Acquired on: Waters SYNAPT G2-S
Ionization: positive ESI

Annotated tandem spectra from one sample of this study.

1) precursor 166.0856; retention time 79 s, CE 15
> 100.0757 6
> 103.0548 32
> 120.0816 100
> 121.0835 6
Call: Best structure, with high confidence: Phenylalanine, NC(Cc1ccccc1)C(=O)O (C9H11NO2, [M+H]+). Class: Carboxylic acids and derivatives. (p = 0.92).
Candidates for C9H11NO2 [M+H]+, with the chance of each: Phenylalanine, NC(Cc1ccccc1)C(=O)O: 0.92; not listed: 0.08
Peak assignments: 120.0816 C8H10N+ phenylalanine immonium; 103.0548 C8H7+ loss of CH5NO2; 100.0757 C5H10NO+ loss of C4H2O

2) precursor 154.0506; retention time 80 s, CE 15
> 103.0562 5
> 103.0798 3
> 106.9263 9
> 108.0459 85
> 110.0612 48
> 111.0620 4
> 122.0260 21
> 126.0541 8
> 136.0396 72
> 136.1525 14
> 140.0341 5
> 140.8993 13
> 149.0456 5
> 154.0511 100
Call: Likely formula C7H7NO3 ([M+H]+, ion C7H8NO3+). (p = 0.95).
Candidates for C7H7NO3 [M+H]+, with the chance of each: 5-Aminosalicylic acid, Nc1ccc(O)c(C(=O)O)c1: 0.14; 2-Amino-5-hydroxybenzoic acid, Nc1ccc(O)cc1C(=O)O: 0.03; not listed: 0.83
Peak assignments: 154.0511 C7H8NO3+ (precursor); 140.0341 C6H6NO3+ loss of CH2; 136.0396 C7H6NO2+ loss of H2O; 126.0541 C6H8NO2+ loss of CO; 110.0612 C6H8NO+ loss of CO2; 108.0459 C6H6NO+ loss of CH2O2

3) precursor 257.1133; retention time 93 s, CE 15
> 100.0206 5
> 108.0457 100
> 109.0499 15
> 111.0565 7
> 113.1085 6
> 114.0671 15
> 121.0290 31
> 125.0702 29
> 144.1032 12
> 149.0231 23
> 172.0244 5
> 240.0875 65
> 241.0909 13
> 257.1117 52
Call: Tentative composition C11H17N2O5+. (p = 0.60).
Candidates for C11H16N2O5 [M+H]+, with the chance of each: 1-(beta-Ribofuranosyl)-1,4-dihydronicotinamide, NC(=O)C1=CN(C2OC(CO)C(O)C2O)C=CC1: 0.44; NC(=O)C1=CN(C2OC(CO)C(O)C2O)CC=C1: 0.04; not listed: 0.52
Peak assignments: 257.1117 C11H17N2O5+ (precursor); 240.0875 C11H14NO5+ loss of NH3; 172.0244 C6H6NO5+ loss of C5H11N; 149.0231 C8H5O3+; 144.1032 C7H14NO2+; 125.0702 C6H9N2O+; 121.0290 C7H5O2+; 113.1085 C6H13N2+; 111.0565 C5H7N2O+; 108.0457 C6H6NO+

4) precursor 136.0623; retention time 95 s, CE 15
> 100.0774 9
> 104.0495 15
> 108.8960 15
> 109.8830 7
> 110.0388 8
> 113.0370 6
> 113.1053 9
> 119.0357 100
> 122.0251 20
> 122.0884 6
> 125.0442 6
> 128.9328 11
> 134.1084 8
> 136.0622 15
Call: Composition C5H6N5+; not identified further. May be an in-source fragment. (p = 0.94).
Peak assignments: 136.0622 C5H6N5+ (precursor); 119.0357 C5H3N4+ loss of NH3

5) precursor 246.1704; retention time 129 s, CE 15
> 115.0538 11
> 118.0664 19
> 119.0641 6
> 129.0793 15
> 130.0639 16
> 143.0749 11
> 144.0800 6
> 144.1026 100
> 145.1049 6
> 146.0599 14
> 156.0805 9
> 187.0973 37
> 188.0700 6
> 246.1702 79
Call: Composition C12H24NO4+; not identified further. Class: Fatty Acyls. (p = 0.93).
Peak assignments: 246.1702 C12H24NO4+ (precursor); 187.0973 C9H15O4+ loss of C3H9N; 144.1026 C7H14NO2+; 144.0800 C10H10N+; 130.0639 C9H8N+; 118.0664 C8H8N+; 115.0538 C9H7+

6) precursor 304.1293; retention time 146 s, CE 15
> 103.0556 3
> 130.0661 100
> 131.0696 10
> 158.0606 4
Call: Likely formula C15H17N3O4 ([M+H]+, ion C15H18N3O4+). Class: Carboxylic acids and derivatives. (p = 0.99).
Candidates for C15H17N3O4 [M+H]+, with the chance of each: indol-3-ylacetylglutamine, NC(=O)CCC(NC(=O)Cc1c[nH]c2ccccc12)C(=O)O: 0.21; NC(=O)C(CCC(=O)O)NC(=O)Cc1c[nH]c2ccccc12 (in silico): 0.03; not listed: 0.76
Peak assignments: 130.0661 C9H8N+

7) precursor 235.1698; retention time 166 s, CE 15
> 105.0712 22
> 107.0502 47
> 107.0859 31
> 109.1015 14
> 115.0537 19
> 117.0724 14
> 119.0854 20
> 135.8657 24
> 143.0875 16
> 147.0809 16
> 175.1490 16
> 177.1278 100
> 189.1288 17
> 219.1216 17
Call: Composition C15H23O2+; not identified further. (p = 0.98).
Peak assignments: 189.1288 C13H17O+ loss of C2H6O; 177.1278 C12H17O+ loss of C3H6O; 175.1490 C13H19+ loss of C2H4O2; 147.0809 C10H11O+ loss of C5H12O; 119.0854 C9H11+; 115.0537 C9H7+; 109.1015 C8H13+; 107.0859 C8H11+; 107.0502 C7H7O+; 105.0712 C8H9+

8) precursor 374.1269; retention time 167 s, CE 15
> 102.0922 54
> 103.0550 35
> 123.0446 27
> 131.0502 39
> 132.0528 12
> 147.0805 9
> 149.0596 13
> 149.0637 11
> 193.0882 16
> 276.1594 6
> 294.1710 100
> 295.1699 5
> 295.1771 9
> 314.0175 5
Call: Likely formula C16H23NO7S ([M+H]+, ion C16H24NO7S+). (p = 0.93).
Candidates for C16H23NO7S [M+H]+, with the chance of each: O=C(CCCCc1ccc(O)c(OS(=O)(=O)O)c1)N1CCC(O)CC1: 0.31; not listed: 0.69
Peak assignments: 294.1710 C16H24NO4+ loss of SO3; 276.1594 C16H22NO3+ loss of H2O4S; 193.0882 C8H17O3S+; 149.0637 C6H13O2S+; 149.0596 C9H9O2+; 147.0805 C10H11O+; 131.0502 C9H7O+; 123.0446 C7H7O2+; 103.0550 C8H7+; 102.0922 C5H12NO+

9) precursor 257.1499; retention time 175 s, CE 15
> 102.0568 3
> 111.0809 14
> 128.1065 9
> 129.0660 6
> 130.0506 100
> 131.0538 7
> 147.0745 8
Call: Likely formula C12H20N2O4 ([M+H]+, ion C12H21N2O4+). Class: Carboxylic acids and derivatives. (p = 0.92).
Candidates for C12H20N2O4 [M+H]+, with the chance of each: C=CCCCCC(=O)NC(CCC(N)=O)C(=O)O (in silico): 0.08; N(2)-[(2E)-3-methylhex-2-enoyl]-glutamine, CCCC(C)=CC(=O)NC(CCC(N)=O)C(=O)O: 0.03; not listed: 0.89
Peak assignments: 130.0506 C5H8NO3+; 129.0660 C5H9N2O2+; 128.1065 C7H14NO+; 111.0809 C7H11O+

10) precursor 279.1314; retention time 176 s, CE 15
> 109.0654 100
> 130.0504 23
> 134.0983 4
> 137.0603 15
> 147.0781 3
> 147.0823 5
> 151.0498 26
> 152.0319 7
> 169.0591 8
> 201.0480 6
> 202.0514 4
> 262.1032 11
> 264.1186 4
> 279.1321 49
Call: Likely formula C12H20N2O4 ([M+Na]+, ion C12H20N2NaO4+). Class: Carboxylic acids and derivatives. (p = 0.95).
Peak assignments: 279.1321 C12H20N2NaO4+ (precursor); 262.1032 C12H17NNaO4+ loss of NH3; 169.0591 C5H10N2NaO3+; 152.0319 C5H7NNaO3+; 151.0498 C7H7N2O2+; 137.0603 C8H9O2+; 130.0504 C5H8NO3+; 109.0654 C7H9O+

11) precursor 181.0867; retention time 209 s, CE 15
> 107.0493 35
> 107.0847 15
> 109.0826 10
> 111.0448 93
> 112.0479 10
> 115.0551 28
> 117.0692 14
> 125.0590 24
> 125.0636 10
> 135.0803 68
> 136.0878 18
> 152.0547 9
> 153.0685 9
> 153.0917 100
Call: Likely formula C10H12O3 ([M+H]+, ion C10H13O3+). (p = 0.88).
Peak assignments: 153.0917 C9H13O2+ loss of CO; 135.0803 C9H11O+ loss of CH2O2; 125.0590 C7H9O2+ loss of C3H4O; 117.0692 C9H9+ loss of CH2O2 + H2O; 115.0551 C9H7+ loss of CH6O3; 111.0448 C6H7O2+ loss of C4H6O; 107.0847 C8H11+ loss of C2H2O3; 107.0493 C7H7O+ loss of C3H6O2

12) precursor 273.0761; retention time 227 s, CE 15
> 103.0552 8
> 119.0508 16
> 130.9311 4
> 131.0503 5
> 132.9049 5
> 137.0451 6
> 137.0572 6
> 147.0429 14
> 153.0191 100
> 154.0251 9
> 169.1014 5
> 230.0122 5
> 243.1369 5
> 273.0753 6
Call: Composition C15H13O5+; not identified further. (p = 1.00).
Peak assignments: 273.0753 C15H13O5+ (precursor); 153.0191 C7H5O4+; 147.0429 C9H7O2+; 131.0503 C9H7O+; 103.0552 C8H7+

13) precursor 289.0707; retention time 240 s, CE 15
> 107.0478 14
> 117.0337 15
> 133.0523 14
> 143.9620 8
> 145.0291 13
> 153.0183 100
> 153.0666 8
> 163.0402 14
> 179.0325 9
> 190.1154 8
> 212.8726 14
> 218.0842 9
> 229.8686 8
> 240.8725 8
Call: Composition C15H13O6+; not identified further. Class: Flavonoids. (p = 0.99).
Candidates for C15H12O6 [M+H]+, with the chance of each: Eriodictyol, O=C1CC(c2ccc(O)c(O)c2)Oc2cc(O)cc(O)c21: 0.21; O=C1c2cc(O)cc(O)c2OCC1c1ccc(O)c(O)c1: 0.06; not listed: 0.73
Peak assignments: 179.0325 C9H7O4+; 163.0402 C9H7O3+; 153.0183 C7H5O4+; 145.0291 C9H5O2+; 117.0337 C8H5O+

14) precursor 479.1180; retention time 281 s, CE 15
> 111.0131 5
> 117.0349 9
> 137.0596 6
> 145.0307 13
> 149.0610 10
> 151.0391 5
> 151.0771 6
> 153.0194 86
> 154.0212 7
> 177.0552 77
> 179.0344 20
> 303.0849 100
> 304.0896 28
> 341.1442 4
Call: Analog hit: eriodictoyl-7-O-beta-D-glucopyranosiduronic acid | O=C1CC(c2ccc(O)c(O)c2)Oc2cc(OC3OC(C(=O)O)C(O)C(O)C3O)cc(O)c21 | [M+H]+ | delta +14.0157 | +CH2. Likely C22H22O12, observed as [M+H]+. Treat the relationship as a lead only.
Peak assignments: 303.0849 C16H15O6+; 179.0344 C9H7O4+; 177.0552 C10H9O3+; 153.0194 C7H5O4+; 151.0391 C8H7O3+; 149.0610 C9H9O2+; 137.0596 C8H9O2+; 117.0349 C8H5O+

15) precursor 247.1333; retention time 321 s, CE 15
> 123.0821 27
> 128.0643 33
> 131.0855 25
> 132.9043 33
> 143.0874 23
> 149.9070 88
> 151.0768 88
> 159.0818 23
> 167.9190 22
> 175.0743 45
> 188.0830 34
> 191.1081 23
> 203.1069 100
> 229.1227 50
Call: Composition C15H19O3+; not identified further. (p = 0.97).
Candidates for C15H18O3 [M+H]+, with the chance of each: Irofulven, CC1=C(CO)C2=C(C)C3(CC3)C(C)(O)C(=O)C2=C1: 0.24; Aromaticin, C=C1C(=O)OC2CC(C)C3C=CC(=O)C3(C)CC12: 0.10; Ambrosin, C=C1C(=O)OC2C1CCC(C)C1C=CC(=O)C12C: 0.03; not listed: 0.63
Peak assignments: 229.1227 C15H17O2+ loss of H2O; 203.1069 C13H15O2+ loss of C2H4O; 191.1081 C12H15O2+ loss of C3H4O; 175.0743 C11H11O2+ loss of C4H8O; 159.0818 C11H11O+ loss of C4H8O2; 151.0768 C9H11O2+ loss of C6H8O; 131.0855 C10H11+

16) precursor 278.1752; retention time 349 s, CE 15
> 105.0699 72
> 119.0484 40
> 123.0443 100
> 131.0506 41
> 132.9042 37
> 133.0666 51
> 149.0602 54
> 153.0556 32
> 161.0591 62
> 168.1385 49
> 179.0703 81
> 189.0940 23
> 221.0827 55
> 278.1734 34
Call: Composition C16H24NO3+; not identified further. (p = 0.97).
Peak assignments: 278.1734 C16H24NO3+ (precursor); 179.0703 C10H11O3+ loss of C6H13N; 168.1385 C10H18NO+; 161.0591 C10H9O2+; 153.0556 C8H9O3+; 149.0602 C9H9O2+; 131.0506 C9H7O+; 123.0443 C7H7O2+; 119.0484 C8H7O+; 105.0699 C8H9+

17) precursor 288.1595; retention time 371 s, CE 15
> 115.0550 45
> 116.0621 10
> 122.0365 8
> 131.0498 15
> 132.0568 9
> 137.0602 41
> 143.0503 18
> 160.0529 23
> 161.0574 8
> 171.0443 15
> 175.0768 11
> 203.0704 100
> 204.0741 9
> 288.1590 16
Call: Composition C17H22NO3+; not identified further. Class: Phenols. (p = 1.00).
Peak assignments: 288.1590 C17H22NO3+ (precursor); 203.0704 C12H11O3+ loss of C5H11N; 175.0768 C11H11O2+; 171.0443 C11H7O2+; 143.0503 C10H7O+; 137.0602 C8H9O2+; 131.0498 C9H7O+; 115.0550 C9H7+

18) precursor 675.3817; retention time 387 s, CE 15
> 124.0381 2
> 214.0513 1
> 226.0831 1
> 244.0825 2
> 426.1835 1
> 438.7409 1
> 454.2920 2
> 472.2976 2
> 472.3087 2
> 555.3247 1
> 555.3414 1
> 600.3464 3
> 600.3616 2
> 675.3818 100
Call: Likely formula C34H56N2O10 ([M+Na]+, ion C34H56N2NaO10+). Class: Steroids and steroid derivatives. This ion alone may not settle the call. (p = 0.92).
Peak assignments: 675.3818 C34H56N2NaO10+ (precursor); 600.3464 C32H51NNaO8+ loss of C2H5NO2; 244.0825 C10H14NO6+; 226.0831 C12H13NNaO2+; 214.0513 C12H8NO3+

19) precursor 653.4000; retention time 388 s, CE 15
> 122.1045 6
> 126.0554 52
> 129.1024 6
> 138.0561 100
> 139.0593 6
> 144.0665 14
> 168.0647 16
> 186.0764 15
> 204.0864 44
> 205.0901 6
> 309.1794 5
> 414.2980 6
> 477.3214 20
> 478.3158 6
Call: Likely formula C34H56N2O10 ([M+H]+, ion C34H57N2O10+). Class: Steroids and steroid derivatives. (p = 0.93).
Candidates for C34H56N2O10 [M+H]+, with the chance of each: CC(=O)NC1C(OC2CC3CC(O)CCC3(C)C3CCC4(C)C(C(C)CCC(=O)NCC(=O)O)CCC4C23)OC(CO)C(O)C1O: 0.30; CC(=O)NC1C(OC2CCC3(C)C(C2)CC(O)C2C3CCC3(C)C(C(C)CCC(=O)NCC(=O)O)CCC23)OC(CO)C(O)C1O: 0.20; not listed: 0.50
Peak assignments: 478.3158 C27H44NO6+; 309.1794 C16H25N2O4+; 204.0864 C8H14NO5+; 186.0764 C8H12NO4+; 168.0647 C8H10NO3+; 144.0665 C6H10NO3+; 138.0561 C7H8NO2+; 129.1024 C6H13N2O+; 126.0554 C6H8NO2+

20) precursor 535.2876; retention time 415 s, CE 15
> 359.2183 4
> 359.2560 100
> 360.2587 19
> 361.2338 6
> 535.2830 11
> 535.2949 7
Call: Likely formula C27H44O9 ([M+Na]+, ion C27H44NaO9+). Class: Steroids and steroid derivatives. (p = 0.96).
Candidates for C27H44O9 [M+Na]+, with the chance of each: Pregnanetriol 3a-O-b-glucuronide, CC(O)C1(O)CCC2C3CCC4CC(OC5OC(C(=O)O)C(O)C(O)C5O)CCC4(C)C3CCC21C: 0.09; CC(O)C1CCC2C3CC(O)C4CC(OC5OC(C(=O)O)C(O)C(O)C5O)CCC4(C)C3CCC12C: 0.04; not listed: 0.87
Peak assignments: 535.2830 C27H44NaO9+ (precursor); 361.2338 C20H34NaO4+; 359.2560 C21H36NaO3+

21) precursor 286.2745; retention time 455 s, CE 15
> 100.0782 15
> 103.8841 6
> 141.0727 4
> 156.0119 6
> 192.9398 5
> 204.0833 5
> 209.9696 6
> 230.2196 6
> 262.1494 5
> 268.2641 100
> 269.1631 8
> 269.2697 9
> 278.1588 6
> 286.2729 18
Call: Composition C17H36NO2+; not identified further. (p = 0.93).
Peak assignments: 286.2729 C17H36NO2+ (precursor); 268.2641 C17H34NO+ loss of H2O
